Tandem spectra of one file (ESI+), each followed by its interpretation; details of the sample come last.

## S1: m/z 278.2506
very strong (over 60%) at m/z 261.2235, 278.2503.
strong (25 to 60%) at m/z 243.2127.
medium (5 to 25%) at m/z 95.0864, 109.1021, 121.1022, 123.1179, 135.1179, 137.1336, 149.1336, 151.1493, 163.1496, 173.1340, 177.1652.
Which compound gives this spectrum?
Ion formula C18H32NO+; adduct and structure open. Confidence 0.98. Eluted at 10.1 min.
Fragment ions: 95.0864 = C7H11+ | 109.1021 = C8H13+ | 121.1022 = C9H13+ | 123.1179 = C9H15+ | 135.1179 = C10H15+ | 137.1336 = C10H17+ | 149.1336 = C11H17+ | 151.1493 = C11H19+ | 163.1496 = C12H19+ | 177.1652 = C13H21+ | 243.2127 = C18H27+ | 261.2235 = C18H29O+ | 278.2503 = C18H32NO+ (precursor)

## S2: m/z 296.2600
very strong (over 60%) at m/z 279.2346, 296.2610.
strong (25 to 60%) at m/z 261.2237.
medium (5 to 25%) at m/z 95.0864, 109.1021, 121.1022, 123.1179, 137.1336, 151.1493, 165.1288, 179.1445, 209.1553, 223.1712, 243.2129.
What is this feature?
Ion formula C18H34NO2+; adduct and structure open. Confidence 1.00. Eluted at 10.5 min.
Fragment ions: 95.0864 = C7H11+ | 109.1021 = C8H13+ | 121.1022 = C9H13+ | 123.1179 = C9H15+ | 137.1336 = C10H17+ | 151.1493 = C11H19+ | 165.1288 = C11H17O+ | 179.1445 = C12H19O+ | 209.1553 = C13H21O2+ | 223.1712 = C14H23O2+ | 243.2129 = C18H27+ | 261.2237 = C18H29O+ | 279.2346 = C18H31O2+ | 296.2610 = C18H34NO2+ (precursor)

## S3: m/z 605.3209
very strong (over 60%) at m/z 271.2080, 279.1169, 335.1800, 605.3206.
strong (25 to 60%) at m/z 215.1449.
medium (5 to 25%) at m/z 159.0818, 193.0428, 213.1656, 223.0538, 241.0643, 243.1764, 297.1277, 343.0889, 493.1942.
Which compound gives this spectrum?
Putatively Bis (2,4-di-tert-butylphenyl) pentaerythritol diphosphite (C33H50O6P2, [M+H]+): CC(C)(C)c1ccc(OP2OCC3(CO2)COP(Oc2ccc(C(C)(C)C)cc2C(C)(C)C)OC3)c(C(C)(C)C)c1. Eluted at 10.6 min.
Fragment ions: 159.0818 = C11H11O+ | 213.1656 = C16H21+ | 215.1449 = C15H19O+ | 223.0538 = C11H12O3P+ | 243.1764 = C17H23O+ | 271.2080 = C19H27O+ | 279.1169 = C15H20O3P+ | 335.1800 = C19H28O3P+ | 605.3206 = C33H51O6P2+ (precursor)

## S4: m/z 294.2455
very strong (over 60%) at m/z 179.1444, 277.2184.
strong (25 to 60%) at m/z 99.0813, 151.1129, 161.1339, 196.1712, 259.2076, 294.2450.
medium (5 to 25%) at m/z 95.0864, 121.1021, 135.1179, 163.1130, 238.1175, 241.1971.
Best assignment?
Ion formula C18H32NO2+; adduct and structure open. Confidence 0.99. Eluted at 10.8 min.
Fragment ions: 95.0864 = C7H11+ | 99.0813 = C6H11O+ | 121.1021 = C9H13+ | 135.1179 = C10H15+ | 151.1129 = C10H15O+ | 161.1339 = C12H17+ | 163.1130 = C11H15O+ | 179.1444 = C12H19O+ | 196.1712 = C12H22NO+ | 241.1971 = C18H25+ | 259.2076 = C18H27O+ | 277.2184 = C18H29O2+ | 294.2450 = C18H32NO2+ (precursor)

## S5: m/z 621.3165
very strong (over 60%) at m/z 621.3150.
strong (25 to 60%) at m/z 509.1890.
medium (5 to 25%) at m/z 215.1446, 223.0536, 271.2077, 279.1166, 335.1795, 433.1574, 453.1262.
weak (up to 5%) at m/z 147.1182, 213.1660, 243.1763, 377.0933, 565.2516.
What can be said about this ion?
Ion C33H51O7P2+, likely [M+H]+ of C33H50O7P2; structure open. Confidence 0.96. Eluted at 11.1 min.
Fragment ions: 147.1182 = C11H15+ | 213.1660 = C16H21+ | 215.1446 = C15H19O+ | 223.0536 = C11H12O3P+ | 243.1763 = C17H23O+ | 271.2077 = C19H27O+ | 279.1166 = C15H20O3P+ | 335.1795 = C19H28O3P+ | 377.0933 = C15H23O7P2+ | 433.1574 = C19H31O7P2+ | 453.1262 = C21H27O7P2+ | 509.1890 = C25H35O7P2+ | 565.2516 = C29H43O7P2+ | 621.3150 = C33H51O7P2+ (precursor)
Structure candidates for C33H50O7P2 [M+H]+, most likely first: CC(C)(C)c1ccc(OP2OCC3(CO2)COP(=O)(Oc2ccc(C(C)(C)C)cc2C(C)(C)C)OC3)c(C(C)(C)C)c1: 30% | CC(C)(C)c1ccc(OP2(=O)OCC3(CO2)COP(=O)(c2ccc(C(C)(C)C)cc2C(C)(C)C)OC3)c(C(C)(C)C)c1 (in silico): 4% | none of these: 66%

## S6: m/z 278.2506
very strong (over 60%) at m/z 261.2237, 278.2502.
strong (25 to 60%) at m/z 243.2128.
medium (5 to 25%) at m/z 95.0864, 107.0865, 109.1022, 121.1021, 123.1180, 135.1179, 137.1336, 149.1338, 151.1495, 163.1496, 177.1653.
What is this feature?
Ion formula C18H32NO+; adduct and structure open. Confidence 0.98. Eluted at 11.5 min.
Fragment ions: 95.0864 = C7H11+ | 107.0865 = C8H11+ | 109.1022 = C8H13+ | 121.1021 = C9H13+ | 123.1180 = C9H15+ | 135.1179 = C10H15+ | 137.1336 = C10H17+ | 149.1338 = C11H17+ | 151.1495 = C11H19+ | 163.1496 = C12H19+ | 177.1653 = C13H21+ | 243.2128 = C18H27+ | 261.2237 = C18H29O+ | 278.2502 = C18H32NO+ (precursor)

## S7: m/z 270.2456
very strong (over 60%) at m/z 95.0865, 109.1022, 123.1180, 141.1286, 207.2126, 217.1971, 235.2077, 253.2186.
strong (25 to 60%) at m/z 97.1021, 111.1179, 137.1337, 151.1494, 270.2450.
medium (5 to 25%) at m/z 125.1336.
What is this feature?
Ion formula C16H32NO2+; adduct and structure open. Confidence 0.99. Eluted at 11.6 min.
Fragment ions: 95.0865 = C7H11+ | 97.1021 = C7H13+ | 109.1022 = C8H13+ | 111.1179 = C8H15+ | 123.1180 = C9H15+ | 125.1336 = C9H17+ | 137.1337 = C10H17+ | 141.1286 = C9H17O+ | 151.1494 = C11H19+ | 207.2126 = C15H27+ | 217.1971 = C16H25+ | 235.2077 = C16H27O+ | 253.2186 = C16H29O2+ | 270.2450 = C16H32NO2+ (precursor)

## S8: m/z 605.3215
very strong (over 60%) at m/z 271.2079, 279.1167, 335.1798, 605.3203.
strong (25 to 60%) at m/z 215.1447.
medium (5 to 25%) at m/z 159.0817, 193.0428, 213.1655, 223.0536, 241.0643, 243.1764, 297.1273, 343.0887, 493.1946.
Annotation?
[M+H]+, C33H50O6P2, C1OP(Oc2ccc(C(C)(C)C)cc2C(C)(C)C)OCC12COP(Oc1ccc(C(C)(C)C)cc1C(C)(C)C)OC2, Bis (2,4-di-tert-butylphenyl) pentaerythritol diphosphite [level 2]. Eluted at 11.7 min.
Fragment ions: 159.0817 = C11H11O+ | 213.1655 = C16H21+ | 215.1447 = C15H19O+ | 223.0536 = C11H12O3P+ | 243.1764 = C17H23O+ | 271.2079 = C19H27O+ | 279.1167 = C15H20O3P+ | 335.1798 = C19H28O3P+ | 605.3203 = C33H51O6P2+ (precursor)

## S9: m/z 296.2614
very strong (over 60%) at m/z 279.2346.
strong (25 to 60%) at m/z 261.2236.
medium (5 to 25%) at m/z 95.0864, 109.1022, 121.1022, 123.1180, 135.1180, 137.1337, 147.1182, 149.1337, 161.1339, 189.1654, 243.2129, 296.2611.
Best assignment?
Ion formula C18H34NO2+; adduct and structure open. Confidence 1.00. Eluted at 11.8 min.
Fragment ions: 95.0864 = C7H11+ | 109.1022 = C8H13+ | 121.1022 = C9H13+ | 123.1180 = C9H15+ | 135.1180 = C10H15+ | 137.1337 = C10H17+ | 147.1182 = C11H15+ | 149.1337 = C11H17+ | 161.1339 = C12H17+ | 243.2129 = C18H27+ | 261.2236 = C18H29O+ | 279.2346 = C18H31O2+ | 296.2611 = C18H34NO2+ (precursor)

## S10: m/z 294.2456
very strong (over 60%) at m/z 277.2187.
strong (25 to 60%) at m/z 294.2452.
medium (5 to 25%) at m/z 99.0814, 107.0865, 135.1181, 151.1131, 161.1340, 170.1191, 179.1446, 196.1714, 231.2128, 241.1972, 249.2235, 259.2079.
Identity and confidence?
Ion formula C18H32NO2+; adduct and structure open. Confidence 1.00. Eluted at 11.9 min.
Fragment ions: 99.0814 = C6H11O+ | 107.0865 = C8H11+ | 135.1181 = C10H15+ | 151.1131 = C10H15O+ | 161.1340 = C12H17+ | 170.1191 = C9H16NO2+ | 179.1446 = C12H19O+ | 196.1714 = C12H22NO+ | 231.2128 = C17H27+ | 241.1972 = C18H25+ | 249.2235 = C17H29O+ | 259.2079 = C18H27O+ | 277.2187 = C18H29O2+ | 294.2452 = C18H32NO2+ (precursor)

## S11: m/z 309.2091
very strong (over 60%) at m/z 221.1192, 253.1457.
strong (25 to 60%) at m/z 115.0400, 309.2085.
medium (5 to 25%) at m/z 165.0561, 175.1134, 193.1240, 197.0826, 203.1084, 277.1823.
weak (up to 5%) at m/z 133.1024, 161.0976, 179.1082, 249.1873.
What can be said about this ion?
Ion formula C18H29O4+; adduct and structure open. Confidence 0.99. Eluted at 12.0 min.
Fragment ions: 115.0400 = C5H7O3+ | 165.0561 = C9H9O3+ | 175.1134 = C12H15O+ | 193.1240 = C12H17O2+ | 197.0826 = C10H13O4+ | 221.1192 = C13H17O3+ | 253.1457 = C14H21O4+ | 277.1823 = C17H25O3+ | 309.2085 = C18H29O4+ (precursor)

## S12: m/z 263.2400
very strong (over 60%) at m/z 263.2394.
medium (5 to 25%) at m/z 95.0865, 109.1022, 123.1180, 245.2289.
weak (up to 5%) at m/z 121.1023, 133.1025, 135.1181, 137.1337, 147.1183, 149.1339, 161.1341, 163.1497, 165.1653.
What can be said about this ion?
Ion formula C18H31O+; adduct and structure open. Confidence 1.00. Eluted at 12.2 min.
Fragment ions: 95.0865 = C7H11+ | 109.1022 = C8H13+ | 121.1023 = C9H13+ | 123.1180 = C9H15+ | 133.1025 = C10H13+ | 135.1181 = C10H15+ | 137.1337 = C10H17+ | 147.1183 = C11H15+ | 149.1339 = C11H17+ | 161.1341 = C12H17+ | 163.1497 = C12H19+ | 165.1653 = C12H21+ | 245.2289 = C18H29+ | 263.2394 = C18H31O+ (precursor)

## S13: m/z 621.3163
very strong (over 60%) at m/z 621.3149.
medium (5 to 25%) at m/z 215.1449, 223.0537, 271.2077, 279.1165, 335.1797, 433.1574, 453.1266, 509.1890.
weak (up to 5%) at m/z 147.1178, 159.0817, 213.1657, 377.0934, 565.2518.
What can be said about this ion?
Ion C33H51O7P2+, likely [M+H]+ of C33H50O7P2; structure open. Confidence 0.96. Eluted at 12.4 min.
Fragment ions: 147.1178 = C11H15+ | 159.0817 = C11H11O+ | 213.1657 = C16H21+ | 215.1449 = C15H19O+ | 223.0537 = C11H12O3P+ | 271.2077 = C19H27O+ | 279.1165 = C15H20O3P+ | 335.1797 = C19H28O3P+ | 377.0934 = C15H23O7P2+ | 433.1574 = C19H31O7P2+ | 453.1266 = C21H27O7P2+ | 509.1890 = C25H35O7P2+ | 565.2518 = C29H43O7P2+ | 621.3149 = C33H51O7P2+ (precursor)
Structure candidates for C33H50O7P2 [M+H]+, most likely first: CC(C)(C)c1ccc(OP2OCC3(CO2)COP(=O)(Oc2ccc(C(C)(C)C)cc2C(C)(C)C)OC3)c(C(C)(C)C)c1: 30% | CC(C)(C)c1ccc(OP2(=O)OCC3(CO2)COP(=O)(c2ccc(C(C)(C)C)cc2C(C)(C)C)OC3)c(C(C)(C)C)c1 (in silico): 4% | none of these: 66%

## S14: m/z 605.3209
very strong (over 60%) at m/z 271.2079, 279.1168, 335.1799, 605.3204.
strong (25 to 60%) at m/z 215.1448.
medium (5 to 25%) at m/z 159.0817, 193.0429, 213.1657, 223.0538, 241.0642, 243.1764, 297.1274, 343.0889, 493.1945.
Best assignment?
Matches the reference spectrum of Bis (2,4-di-tert-butylphenyl) pentaerythritol diphosphite. Formula C33H50O6P2, ion [M+H]+, structure CC(C)(C)c1ccc(OP2OCC3(CO2)COP(Oc2ccc(C(C)(C)C)cc2C(C)(C)C)OC3)c(C(C)(C)C)c1. Eluted at 12.7 min.
Fragment ions: 159.0817 = C11H11O+ | 213.1657 = C16H21+ | 215.1448 = C15H19O+ | 223.0538 = C11H12O3P+ | 243.1764 = C17H23O+ | 271.2079 = C19H27O+ | 279.1168 = C15H20O3P+ | 335.1799 = C19H28O3P+ | 605.3204 = C33H51O6P2+ (precursor)

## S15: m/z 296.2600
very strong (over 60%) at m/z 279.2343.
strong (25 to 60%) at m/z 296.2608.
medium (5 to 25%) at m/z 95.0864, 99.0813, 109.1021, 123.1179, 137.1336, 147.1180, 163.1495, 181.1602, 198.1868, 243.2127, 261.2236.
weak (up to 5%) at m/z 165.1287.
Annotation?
Ion formula C18H34NO2+; adduct and structure open. Confidence 1.00. Eluted at 12.9 min.
Fragment ions: 95.0864 = C7H11+ | 99.0813 = C6H11O+ | 109.1021 = C8H13+ | 123.1179 = C9H15+ | 137.1336 = C10H17+ | 147.1180 = C11H15+ | 163.1495 = C12H19+ | 165.1287 = C11H17O+ | 181.1602 = C12H21O+ | 198.1868 = C12H24NO+ | 243.2127 = C18H27+ | 261.2236 = C18H29O+ | 279.2343 = C18H31O2+ | 296.2608 = C18H34NO2+ (precursor)

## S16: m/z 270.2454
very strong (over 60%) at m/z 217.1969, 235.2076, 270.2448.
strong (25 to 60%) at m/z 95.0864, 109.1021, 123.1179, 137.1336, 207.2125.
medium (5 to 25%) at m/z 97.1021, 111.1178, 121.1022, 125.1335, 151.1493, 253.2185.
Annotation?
Ion formula C16H32NO2+; adduct and structure open. Confidence 0.99. Eluted at 12.9 min.
Fragment ions: 95.0864 = C7H11+ | 97.1021 = C7H13+ | 109.1021 = C8H13+ | 111.1178 = C8H15+ | 121.1022 = C9H13+ | 123.1179 = C9H15+ | 125.1335 = C9H17+ | 137.1336 = C10H17+ | 151.1493 = C11H19+ | 207.2125 = C15H27+ | 217.1969 = C16H25+ | 235.2076 = C16H27O+ | 253.2185 = C16H29O2+ | 270.2448 = C16H32NO2+ (precursor)

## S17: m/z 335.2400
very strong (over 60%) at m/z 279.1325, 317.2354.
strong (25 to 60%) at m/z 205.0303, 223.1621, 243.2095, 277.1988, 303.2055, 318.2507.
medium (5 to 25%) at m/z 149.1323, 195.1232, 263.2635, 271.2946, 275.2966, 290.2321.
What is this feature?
No confident match or formula. Eluted at 13.0 min.

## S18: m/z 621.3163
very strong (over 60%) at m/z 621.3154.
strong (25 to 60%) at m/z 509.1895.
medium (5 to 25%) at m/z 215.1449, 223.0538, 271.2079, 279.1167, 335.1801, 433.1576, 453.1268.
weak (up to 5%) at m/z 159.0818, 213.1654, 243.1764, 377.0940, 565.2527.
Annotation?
Ion C33H51O7P2+, likely [M+H]+ of C33H50O7P2; structure open. Confidence 0.96. Eluted at 13.5 min.
Fragment ions: 159.0818 = C11H11O+ | 213.1654 = C16H21+ | 215.1449 = C15H19O+ | 223.0538 = C11H12O3P+ | 243.1764 = C17H23O+ | 271.2079 = C19H27O+ | 279.1167 = C15H20O3P+ | 335.1801 = C19H28O3P+ | 377.0940 = C15H23O7P2+ | 433.1576 = C19H31O7P2+ | 453.1268 = C21H27O7P2+ | 509.1895 = C25H35O7P2+ | 565.2527 = C29H43O7P2+ | 621.3154 = C33H51O7P2+ (precursor)
Structure candidates for C33H50O7P2 [M+H]+, most likely first: CC(C)(C)c1ccc(OP2OCC3(CO2)COP(=O)(Oc2ccc(C(C)(C)C)cc2C(C)(C)C)OC3)c(C(C)(C)C)c1: 30% | CC(C)(C)c1ccc(OP2(=O)OCC3(CO2)COP(=O)(c2ccc(C(C)(C)C)cc2C(C)(C)C)OC3)c(C(C)(C)C)c1 (in silico): 4% | none of these: 66%

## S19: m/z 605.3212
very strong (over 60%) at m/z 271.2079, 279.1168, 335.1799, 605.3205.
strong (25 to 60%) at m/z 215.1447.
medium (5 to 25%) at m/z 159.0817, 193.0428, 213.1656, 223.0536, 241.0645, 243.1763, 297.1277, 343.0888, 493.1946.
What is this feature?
[M+H]+, C33H50O6P2, CC(C)(C)c1ccc(OP2OCC3(CO2)COP(Oc2ccc(C(C)(C)C)cc2C(C)(C)C)OC3)c(C(C)(C)C)c1, Bis (2,4-di-tert-butylphenyl) pentaerythritol diphosphite [level 2]. Eluted at 13.9 min.
Fragment ions: 159.0817 = C11H11O+ | 213.1656 = C16H21+ | 215.1447 = C15H19O+ | 223.0536 = C11H12O3P+ | 243.1763 = C17H23O+ | 271.2079 = C19H27O+ | 279.1168 = C15H20O3P+ | 335.1799 = C19H28O3P+ | 605.3205 = C33H51O6P2+ (precursor)

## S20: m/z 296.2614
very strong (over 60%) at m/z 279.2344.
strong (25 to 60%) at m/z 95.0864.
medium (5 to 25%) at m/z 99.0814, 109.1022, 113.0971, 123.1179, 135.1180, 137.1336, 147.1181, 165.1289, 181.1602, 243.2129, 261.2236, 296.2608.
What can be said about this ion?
Ion formula C18H34NO2+; adduct and structure open. Confidence 1.00. Eluted at 14.0 min.
Fragment ions: 95.0864 = C7H11+ | 99.0814 = C6H11O+ | 109.1022 = C8H13+ | 113.0971 = C7H13O+ | 123.1179 = C9H15+ | 135.1180 = C10H15+ | 137.1336 = C10H17+ | 147.1181 = C11H15+ | 165.1289 = C11H17O+ | 181.1602 = C12H21O+ | 243.2129 = C18H27+ | 261.2236 = C18H29O+ | 279.2344 = C18H31O2+ | 296.2608 = C18H34NO2+ (precursor)

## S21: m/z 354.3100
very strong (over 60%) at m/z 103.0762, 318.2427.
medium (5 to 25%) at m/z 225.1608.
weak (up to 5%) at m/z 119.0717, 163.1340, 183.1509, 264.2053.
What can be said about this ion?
Unassigned. Eluted at 14.2 min.

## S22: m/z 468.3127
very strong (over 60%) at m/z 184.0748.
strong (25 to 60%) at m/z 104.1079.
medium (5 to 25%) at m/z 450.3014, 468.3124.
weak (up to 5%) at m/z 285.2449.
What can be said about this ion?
Level 3: LPC 14:0 | C22H46NO7P | [M+H]+. The spectrum gives chain length, not branching or attachment site. Eluted at 14.3 min.
Fragment ions: 104.1079 = C5H14NO+ | 184.0748 = C5H15NO4P+ | 450.3014 = C22H45NO6P+ | 468.3124 = C22H47NO7P+ (precursor)

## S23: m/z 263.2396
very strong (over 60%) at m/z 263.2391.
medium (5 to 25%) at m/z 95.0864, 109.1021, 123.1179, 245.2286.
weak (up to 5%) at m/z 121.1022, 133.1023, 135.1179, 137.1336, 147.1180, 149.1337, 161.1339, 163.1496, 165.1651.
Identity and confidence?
Ion formula C18H31O+; adduct and structure open. Likely class: Fatty Acyls. Confidence 1.00. Eluted at 14.4 min.
Fragment ions: 95.0864 = C7H11+ | 109.1021 = C8H13+ | 121.1022 = C9H13+ | 123.1179 = C9H15+ | 133.1023 = C10H13+ | 135.1179 = C10H15+ | 137.1336 = C10H17+ | 147.1180 = C11H15+ | 149.1337 = C11H17+ | 161.1339 = C12H17+ | 163.1496 = C12H19+ | 165.1651 = C12H21+ | 245.2286 = C18H29+ | 263.2391 = C18H31O+ (precursor)

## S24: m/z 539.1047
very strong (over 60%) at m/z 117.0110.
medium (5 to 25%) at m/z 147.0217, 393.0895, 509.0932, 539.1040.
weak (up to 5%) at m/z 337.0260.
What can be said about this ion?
Unknown. Eluted at 14.6 min.

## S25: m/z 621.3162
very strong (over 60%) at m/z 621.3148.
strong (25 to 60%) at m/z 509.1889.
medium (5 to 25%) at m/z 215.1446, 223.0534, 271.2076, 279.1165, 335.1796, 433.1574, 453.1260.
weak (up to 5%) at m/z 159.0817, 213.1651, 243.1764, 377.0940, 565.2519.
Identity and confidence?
Ion C33H51O7P2+, likely [M+H]+ of C33H50O7P2; structure open. Likely class: Benzene and substituted derivatives. Confidence 0.96. Eluted at 14.9 min.
Fragment ions: 159.0817 = C11H11O+ | 213.1651 = C16H21+ | 215.1446 = C15H19O+ | 223.0534 = C11H12O3P+ | 243.1764 = C17H23O+ | 271.2076 = C19H27O+ | 279.1165 = C15H20O3P+ | 335.1796 = C19H28O3P+ | 377.0940 = C15H23O7P2+ | 433.1574 = C19H31O7P2+ | 453.1260 = C21H27O7P2+ | 509.1889 = C25H35O7P2+ | 565.2519 = C29H43O7P2+ | 621.3148 = C33H51O7P2+ (precursor)
Structure candidates for C33H50O7P2 [M+H]+, most likely first: CC(C)(C)c1ccc(OP2OCC3(CO2)COP(=O)(Oc2ccc(C(C)(C)C)cc2C(C)(C)C)OC3)c(C(C)(C)C)c1: 30% | CC(C)(C)c1ccc(OP2(=O)OCC3(CO2)COP(=O)(c2ccc(C(C)(C)C)cc2C(C)(C)C)OC3)c(C(C)(C)C)c1 (in silico): 4% | none of these: 66%

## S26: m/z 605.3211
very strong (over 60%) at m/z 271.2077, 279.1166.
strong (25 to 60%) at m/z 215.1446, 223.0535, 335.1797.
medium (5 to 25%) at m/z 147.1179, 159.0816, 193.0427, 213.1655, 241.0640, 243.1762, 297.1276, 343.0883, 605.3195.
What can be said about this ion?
Neutral formula C33H50O6P2 ([M+H]+); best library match Bis (2,4-di-tert-butylphenyl) pentaerythritol diphosphite, SMILES CC(C)(C)c1ccc(OP2OCC3(CO2)COP(Oc2ccc(C(C)(C)C)cc2C(C)(C)C)OC3)c(C(C)(C)C)c1. Isomers are not excluded. Eluted at 15.0 min.
Fragment ions: 159.0816 = C11H11O+ | 213.1655 = C16H21+ | 215.1446 = C15H19O+ | 223.0535 = C11H12O3P+ | 243.1762 = C17H23O+ | 271.2077 = C19H27O+ | 279.1166 = C15H20O3P+ | 335.1797 = C19H28O3P+ | 605.3195 = C33H51O6P2+ (precursor)

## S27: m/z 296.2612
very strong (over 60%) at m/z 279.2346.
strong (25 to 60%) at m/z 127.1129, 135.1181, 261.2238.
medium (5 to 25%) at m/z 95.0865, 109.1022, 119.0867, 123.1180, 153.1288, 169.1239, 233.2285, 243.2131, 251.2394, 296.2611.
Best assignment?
Ion formula C18H34NO2+; adduct and structure open. Confidence 0.98. Eluted at 15.2 min.
Fragment ions: 95.0865 = C7H11+ | 109.1022 = C8H13+ | 119.0867 = C9H11+ | 123.1180 = C9H15+ | 127.1129 = C8H15O+ | 135.1181 = C10H15+ | 153.1288 = C10H17O+ | 169.1239 = C10H17O2+ | 233.2285 = C17H29+ | 243.2131 = C18H27+ | 251.2394 = C17H31O+ | 261.2238 = C18H29O+ | 279.2346 = C18H31O2+ | 296.2611 = C18H34NO2+ (precursor)

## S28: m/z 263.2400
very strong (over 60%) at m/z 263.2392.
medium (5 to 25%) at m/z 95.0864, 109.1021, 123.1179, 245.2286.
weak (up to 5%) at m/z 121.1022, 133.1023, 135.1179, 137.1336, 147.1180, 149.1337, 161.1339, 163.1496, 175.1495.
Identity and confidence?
Ion formula C18H31O+; adduct and structure open. Likely class: Fatty Acyls. Confidence 1.00. Eluted at 15.4 min.
Fragment ions: 95.0864 = C7H11+ | 109.1021 = C8H13+ | 121.1022 = C9H13+ | 123.1179 = C9H15+ | 133.1023 = C10H13+ | 135.1179 = C10H15+ | 137.1336 = C10H17+ | 147.1180 = C11H15+ | 149.1337 = C11H17+ | 161.1339 = C12H17+ | 163.1496 = C12H19+ | 175.1495 = C13H19+ | 245.2286 = C18H29+ | 263.2392 = C18H31O+ (precursor)

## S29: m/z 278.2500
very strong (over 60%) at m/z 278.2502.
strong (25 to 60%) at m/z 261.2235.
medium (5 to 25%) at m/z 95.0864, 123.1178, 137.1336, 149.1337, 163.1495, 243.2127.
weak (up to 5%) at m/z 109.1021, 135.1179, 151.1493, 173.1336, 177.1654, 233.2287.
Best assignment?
Ion formula C18H32NO+; adduct and structure open. Confidence 0.98. Eluted at 15.5 min.
Fragment ions: 95.0864 = C7H11+ | 109.1021 = C8H13+ | 123.1178 = C9H15+ | 135.1179 = C10H15+ | 137.1336 = C10H17+ | 149.1337 = C11H17+ | 151.1493 = C11H19+ | 163.1495 = C12H19+ | 177.1654 = C13H21+ | 233.2287 = C17H29+ | 243.2127 = C18H27+ | 261.2235 = C18H29O+ | 278.2502 = C18H32NO+ (precursor)

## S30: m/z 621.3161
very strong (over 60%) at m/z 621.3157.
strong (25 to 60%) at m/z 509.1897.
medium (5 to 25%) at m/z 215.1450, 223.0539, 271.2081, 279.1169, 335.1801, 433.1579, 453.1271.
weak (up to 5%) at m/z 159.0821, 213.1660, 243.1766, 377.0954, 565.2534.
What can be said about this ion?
Ion C33H51O7P2+, likely [M+H]+ of C33H50O7P2; structure open. Confidence 0.96. Eluted at 15.9 min.
Fragment ions: 159.0821 = C11H11O+ | 213.1660 = C16H21+ | 215.1450 = C15H19O+ | 223.0539 = C11H12O3P+ | 243.1766 = C17H23O+ | 271.2081 = C19H27O+ | 279.1169 = C15H20O3P+ | 335.1801 = C19H28O3P+ | 377.0954 = C15H23O7P2+ | 433.1579 = C19H31O7P2+ | 453.1271 = C21H27O7P2+ | 509.1897 = C25H35O7P2+ | 565.2534 = C29H43O7P2+ | 621.3157 = C33H51O7P2+ (precursor)
Structure candidates for C33H50O7P2 [M+H]+, most likely first: CC(C)(C)c1ccc(OP2OCC3(CO2)COP(=O)(Oc2ccc(C(C)(C)C)cc2C(C)(C)C)OC3)c(C(C)(C)C)c1: 30% | CC(C)(C)c1ccc(OP2(=O)OCC3(CO2)COP(=O)(c2ccc(C(C)(C)C)cc2C(C)(C)C)OC3)c(C(C)(C)C)c1 (in silico): 4% | none of these: 66%

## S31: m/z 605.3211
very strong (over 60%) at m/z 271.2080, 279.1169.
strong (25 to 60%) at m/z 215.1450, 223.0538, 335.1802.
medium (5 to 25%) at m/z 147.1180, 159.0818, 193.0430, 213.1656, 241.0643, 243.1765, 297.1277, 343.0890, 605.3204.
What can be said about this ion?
Formula C33H50O6P2, ion [M+H]+. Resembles Bis (2,4-di-tert-butylphenyl) pentaerythritol diphosphite (CC(C)(C)c1ccc(OP2OCC3(CO2)COP(Oc2ccc(C(C)(C)C)cc2C(C)(C)C)OC3)c(C(C)(C)C)c1) but not peak for peak; possibly an isomer. Eluted at 16.0 min.
Fragment ions: 159.0818 = C11H11O+ | 213.1656 = C16H21+ | 215.1450 = C15H19O+ | 223.0538 = C11H12O3P+ | 243.1765 = C17H23O+ | 271.2080 = C19H27O+ | 279.1169 = C15H20O3P+ | 335.1802 = C19H28O3P+ | 605.3204 = C33H51O6P2+ (precursor)

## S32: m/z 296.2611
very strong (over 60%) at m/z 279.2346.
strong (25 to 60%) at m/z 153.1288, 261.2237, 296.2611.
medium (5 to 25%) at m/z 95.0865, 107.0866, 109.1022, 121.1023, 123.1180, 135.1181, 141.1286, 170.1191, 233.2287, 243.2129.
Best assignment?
Ion formula C18H34NO2+; adduct and structure open. Confidence 0.99. Eluted at 16.3 min.
Fragment ions: 95.0865 = C7H11+ | 107.0866 = C8H11+ | 109.1022 = C8H13+ | 121.1023 = C9H13+ | 123.1180 = C9H15+ | 135.1181 = C10H15+ | 141.1286 = C9H17O+ | 153.1288 = C10H17O+ | 170.1191 = C9H16NO2+ | 233.2287 = C17H29+ | 243.2129 = C18H27+ | 261.2237 = C18H29O+ | 279.2346 = C18H31O2+ | 296.2611 = C18H34NO2+ (precursor)

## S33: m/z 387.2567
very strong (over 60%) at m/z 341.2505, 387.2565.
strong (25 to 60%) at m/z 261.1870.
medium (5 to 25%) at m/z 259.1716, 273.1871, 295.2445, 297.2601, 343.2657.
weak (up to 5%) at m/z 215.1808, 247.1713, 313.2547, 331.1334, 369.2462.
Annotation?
Ion formula C24H35O4+; adduct and structure open. Confidence 0.97. Eluted at 16.5 min.
Fragment ions: 259.1716 = C17H23O2+ | 261.1870 = C17H25O2+ | 273.1871 = C18H25O2+ | 295.2445 = C22H31+ | 297.2601 = C22H33+ | 313.2547 = C22H33O+ | 341.2505 = C23H33O2+ | 343.2657 = C23H35O2+ | 369.2462 = C24H33O3+ | 387.2565 = C24H35O4+ (precursor)

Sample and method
Source: Mus musculus
Mass spectrometer: LTQ Orbitrap Velos
Preparation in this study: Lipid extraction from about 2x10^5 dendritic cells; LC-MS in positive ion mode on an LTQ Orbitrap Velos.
Material: dendritic cells
Treatment: West Nile virus wild type (WNV-NY)
Method: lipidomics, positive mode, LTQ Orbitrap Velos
Time: 24 h
Project: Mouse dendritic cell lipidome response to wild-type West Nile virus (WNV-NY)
Tags: omics, proteomics, West Nile virus
Repository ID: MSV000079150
